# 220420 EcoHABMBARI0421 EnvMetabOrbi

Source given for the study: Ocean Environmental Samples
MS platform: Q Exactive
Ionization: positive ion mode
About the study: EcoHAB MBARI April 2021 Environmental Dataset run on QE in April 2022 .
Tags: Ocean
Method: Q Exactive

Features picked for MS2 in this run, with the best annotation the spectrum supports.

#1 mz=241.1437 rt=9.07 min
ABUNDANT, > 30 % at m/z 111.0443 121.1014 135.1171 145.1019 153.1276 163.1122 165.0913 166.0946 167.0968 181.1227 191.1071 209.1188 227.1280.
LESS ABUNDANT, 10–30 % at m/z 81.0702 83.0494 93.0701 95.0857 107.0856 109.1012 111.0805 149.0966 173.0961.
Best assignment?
Composition C13H21O4+; not identified further.
Structure candidates for C13H20O4 [M+H]+, most likely first: methyl 7-(3-hydroxy-5-oxocyclopenten-1-yl)heptanoate, COC(=O)CCCCCCC1=CC(O)CC1=O, p=9%; methyl 7-(2,5-dioxocyclopentyl)heptanoate, COC(=O)CCCCCCC1C(=O)CCC1=O, p=9%; methyl 7-(2-methyl-5-oxo-2H-furan-4-yl)heptanoate, COC(=O)CCCCCCC1=CC(C)OC1=O, p=4%; methyl 7-(4-hydroxy-5-oxocyclopenten-1-yl)heptanoate, COC(=O)CCCCCCC1=CCC(O)C1=O, p=4%; other, p=74%
Annotated peaks: 81.0702 C6H9+; 83.0494 C5H7O+; 93.0701 C7H9+; 95.0857 C7H11+; 107.0856 C8H11+; 109.1012 C8H13+; 111.0443 C6H7O2+; 111.0805 C7H11O+; 121.1014 C9H13+; 135.1171 C10H15+; 145.1019 C11H13+; 149.0966 C10H13O+; 153.1276 C10H17O+; 163.1122 C11H15O+; 165.0913 C10H13O2+; 173.0961 C12H13O+; 181.1227 C11H17O2+; 191.1071 C12H15O2+; 227.1280 C12H19O4+

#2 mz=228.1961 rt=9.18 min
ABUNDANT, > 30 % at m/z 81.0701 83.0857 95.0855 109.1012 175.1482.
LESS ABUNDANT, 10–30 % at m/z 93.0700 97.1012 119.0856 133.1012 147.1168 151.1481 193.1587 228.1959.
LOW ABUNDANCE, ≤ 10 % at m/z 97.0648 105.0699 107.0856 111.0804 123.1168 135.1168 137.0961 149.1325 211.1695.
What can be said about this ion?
Composition C13H26NO2+; not identified further. Likely class: Fatty Acyls.
Annotated peaks: 81.0701 C6H9+; 83.0857 C6H11+; 93.0700 C7H9+; 95.0855 C7H11+; 97.0648 C6H9O+; 97.1012 C7H13+; 105.0699 C8H9+; 107.0856 C8H11+; 109.1012 C8H13+; 111.0804 C7H11O+; 119.0856 C9H11+; 123.1168 C9H15+; 133.1012 C10H13+; 135.1168 C10H15+; 147.1168 C11H15+; 149.1325 C11H17+; 151.1481 C11H19+; 175.1482 C13H19+; 193.1587 C13H21O+; 211.1695 C13H23O2+; 228.1959 C13H26NO2+ (precursor)

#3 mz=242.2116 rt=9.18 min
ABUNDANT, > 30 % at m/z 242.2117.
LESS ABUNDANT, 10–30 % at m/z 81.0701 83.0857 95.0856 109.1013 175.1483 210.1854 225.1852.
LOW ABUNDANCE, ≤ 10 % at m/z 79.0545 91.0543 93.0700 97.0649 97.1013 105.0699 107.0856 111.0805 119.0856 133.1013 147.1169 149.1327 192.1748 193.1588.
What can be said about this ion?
Composition C14H28NO2+; not identified further.
Annotated peaks: 79.0545 C6H7+; 81.0701 C6H9+; 83.0857 C6H11+; 91.0543 C7H7+; 93.0700 C7H9+; 95.0856 C7H11+; 97.0649 C6H9O+; 97.1013 C7H13+; 105.0699 C8H9+; 107.0856 C8H11+; 109.1013 C8H13+; 111.0805 C7H11O+; 119.0856 C9H11+; 133.1013 C10H13+; 147.1169 C11H15+; 149.1327 C11H17+; 175.1483 C13H19+; 192.1748 C13H22N+; 193.1588 C13H21O+; 210.1854 C13H24NO+; 225.1852 C14H25O2+; 242.2117 C14H28NO2+ (precursor)

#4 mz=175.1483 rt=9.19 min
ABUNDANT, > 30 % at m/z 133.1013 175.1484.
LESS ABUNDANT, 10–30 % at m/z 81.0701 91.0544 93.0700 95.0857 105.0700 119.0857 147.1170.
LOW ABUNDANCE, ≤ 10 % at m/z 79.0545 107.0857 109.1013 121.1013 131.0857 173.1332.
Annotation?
Composition C13H19+; not identified further. May be an in-source fragment.
Annotated peaks: 79.0545 C6H7+; 81.0701 C6H9+; 91.0544 C7H7+; 93.0700 C7H9+; 95.0857 C7H11+; 105.0700 C8H9+; 107.0857 C8H11+; 109.1013 C8H13+; 119.0857 C9H11+; 121.1013 C9H13+; 131.0857 C10H11+; 133.1013 C10H13+; 147.1170 C11H15+; 175.1484 C13H19+ (precursor)

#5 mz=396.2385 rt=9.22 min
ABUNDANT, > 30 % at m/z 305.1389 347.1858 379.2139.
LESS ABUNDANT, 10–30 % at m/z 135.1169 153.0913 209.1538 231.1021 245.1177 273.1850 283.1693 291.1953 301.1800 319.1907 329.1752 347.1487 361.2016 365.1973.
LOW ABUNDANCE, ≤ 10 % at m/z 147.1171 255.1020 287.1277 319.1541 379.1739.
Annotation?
C21H34NO6+; most likely C21H30O6 as [M+NH4]+. No structure assigned.
Annotated peaks: 135.1169 C10H15+; 147.1171 C11H15+; 153.0913 C9H13O2+; 209.1538 C13H21O2+; 273.1850 C18H25O2+; 283.1693 C19H23O2+; 291.1953 C18H27O3+; 301.1800 C19H25O3+; 319.1541 C18H23O5+; 319.1907 C19H27O4+; 329.1752 C20H25O4+; 347.1858 C20H27O5+; 361.2016 C21H29O5+; 365.1973 C20H29O6+

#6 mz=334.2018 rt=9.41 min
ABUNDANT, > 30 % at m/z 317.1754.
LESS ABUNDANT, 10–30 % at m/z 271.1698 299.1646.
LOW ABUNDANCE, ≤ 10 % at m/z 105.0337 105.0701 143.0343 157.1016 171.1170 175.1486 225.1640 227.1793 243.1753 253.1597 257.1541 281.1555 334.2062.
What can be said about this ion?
C19H28NO4+; most likely C19H24O4 as [M+NH4]+. No structure assigned.
Annotated peaks: 105.0701 C8H9+; 143.0343 C6H7O4+; 175.1486 C13H19+; 243.1753 C17H23O+; 271.1698 C18H23O2+; 299.1646 C19H23O3+; 317.1754 C19H25O4+

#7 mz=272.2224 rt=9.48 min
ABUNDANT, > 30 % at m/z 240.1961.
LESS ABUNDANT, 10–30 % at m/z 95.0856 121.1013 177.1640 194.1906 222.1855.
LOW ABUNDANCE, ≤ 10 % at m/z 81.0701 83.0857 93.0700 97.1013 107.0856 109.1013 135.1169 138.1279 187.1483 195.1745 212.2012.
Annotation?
Composition C15H30NO3+; not identified further.
Annotated peaks: 81.0701 C6H9+; 95.0856 C7H11+; 97.1013 C7H13+; 107.0856 C8H11+; 109.1013 C8H13+; 121.1013 C9H13+; 135.1169 C10H15+; 177.1640 C13H21+; 187.1483 C14H19+; 194.1906 C13H24N+; 195.1745 C13H23O+; 222.1855 C14H24NO+; 240.1961 C14H26NO2+

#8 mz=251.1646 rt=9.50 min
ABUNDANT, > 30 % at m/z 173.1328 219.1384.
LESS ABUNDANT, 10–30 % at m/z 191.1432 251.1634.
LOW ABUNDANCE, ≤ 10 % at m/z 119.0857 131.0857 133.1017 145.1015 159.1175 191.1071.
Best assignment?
C15H23O3+; most likely C15H22O3 as [M+H]+. No structure assigned.
Structure candidates for C15H22O3 [M+H]+, most likely first: C=C1C2CCC(C)(C)C1CCC(=O)C2C(=O)OC, p=6%; 3-(2-adamantyl)-2-(methoxymethyl)prop-2-enoic acid, COCC(=CC1C2CC3CC(C2)CC1C3)C(=O)O, p=4%; other, p=90%
Annotated peaks: 131.0857 C10H11+; 145.1015 C11H13+; 173.1328 C13H17+; 191.1071 C12H15O2+; 191.1432 C13H19O+; 219.1384 C14H19O2+; 251.1634 C15H23O3+ (precursor)

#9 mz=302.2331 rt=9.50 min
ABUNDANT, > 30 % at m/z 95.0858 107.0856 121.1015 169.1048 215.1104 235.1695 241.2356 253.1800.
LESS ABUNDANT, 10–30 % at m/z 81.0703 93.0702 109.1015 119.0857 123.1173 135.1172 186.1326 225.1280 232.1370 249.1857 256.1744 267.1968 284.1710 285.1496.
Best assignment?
C16H32NO4+; most likely C16H28O4 as [M+NH4]+. No structure assigned.
Annotated peaks: 81.0703 C6H9+; 93.0702 C7H9+; 95.0858 C7H11+; 107.0856 C8H11+; 109.1015 C8H13+; 119.0857 C9H11+; 121.1015 C9H13+; 123.1173 C9H15+; 135.1172 C10H15+; 235.1695 C15H23O2+; 249.1857 C16H25O2+; 253.1800 C15H25O3+; 267.1968 C16H27O3+

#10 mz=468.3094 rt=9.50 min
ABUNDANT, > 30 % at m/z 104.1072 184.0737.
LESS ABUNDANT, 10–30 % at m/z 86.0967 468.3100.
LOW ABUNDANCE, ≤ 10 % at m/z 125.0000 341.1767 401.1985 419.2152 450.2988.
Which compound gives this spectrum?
LPC 14:0, C22H46NO7P, [M+H]+; lysophosphatidylcholine by its class-specific fragments. Branching and the place of the chain on the backbone are not determined.
Annotated peaks: 86.0967 C5H12N+; 104.1072 C5H14NO+; 125.0000 C2H6O4P+; 184.0737 C5H15NO4P+; 450.2988 C22H45NO6P+; 468.3100 C22H47NO7P+ (precursor)

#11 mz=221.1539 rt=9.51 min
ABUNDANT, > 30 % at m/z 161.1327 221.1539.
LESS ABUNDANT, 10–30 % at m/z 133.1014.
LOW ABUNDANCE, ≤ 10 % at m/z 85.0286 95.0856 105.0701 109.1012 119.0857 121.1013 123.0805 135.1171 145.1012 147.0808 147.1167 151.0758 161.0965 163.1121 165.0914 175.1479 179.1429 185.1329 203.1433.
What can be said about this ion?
Composition C14H21O2+; not identified further.
Annotated peaks: 85.0286 C4H5O2+; 95.0856 C7H11+; 105.0701 C8H9+; 109.1012 C8H13+; 119.0857 C9H11+; 121.1013 C9H13+; 123.0805 C8H11O+; 133.1014 C10H13+; 135.1171 C10H15+; 145.1012 C11H13+; 147.0808 C10H11O+; 147.1167 C11H15+; 151.0758 C9H11O2+; 161.0965 C11H13O+; 161.1327 C12H17+; 163.1121 C11H15O+; 165.0914 C10H13O2+; 175.1479 C13H19+; 179.1429 C12H19O+; 185.1329 C14H17+; 203.1433 C14H19O+; 221.1539 C14H21O2+ (precursor)

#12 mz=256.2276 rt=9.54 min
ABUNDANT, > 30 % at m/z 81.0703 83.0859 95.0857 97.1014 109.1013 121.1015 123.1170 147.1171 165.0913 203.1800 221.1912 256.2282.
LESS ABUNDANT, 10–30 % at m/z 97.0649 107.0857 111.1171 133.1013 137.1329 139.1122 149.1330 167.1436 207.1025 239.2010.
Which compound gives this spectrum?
Composition C15H30NO2+; not identified further.
Annotated peaks: 81.0703 C6H9+; 83.0859 C6H11+; 95.0857 C7H11+; 97.0649 C6H9O+; 97.1014 C7H13+; 107.0857 C8H11+; 109.1013 C8H13+; 111.1171 C8H15+; 121.1015 C9H13+; 123.1170 C9H15+; 133.1013 C10H13+; 137.1329 C10H17+; 139.1122 C9H15O+; 167.1436 C11H19O+; 203.1800 C15H23+; 221.1912 C15H25O+; 239.2010 C15H27O2+; 256.2282 C15H30NO2+ (precursor)
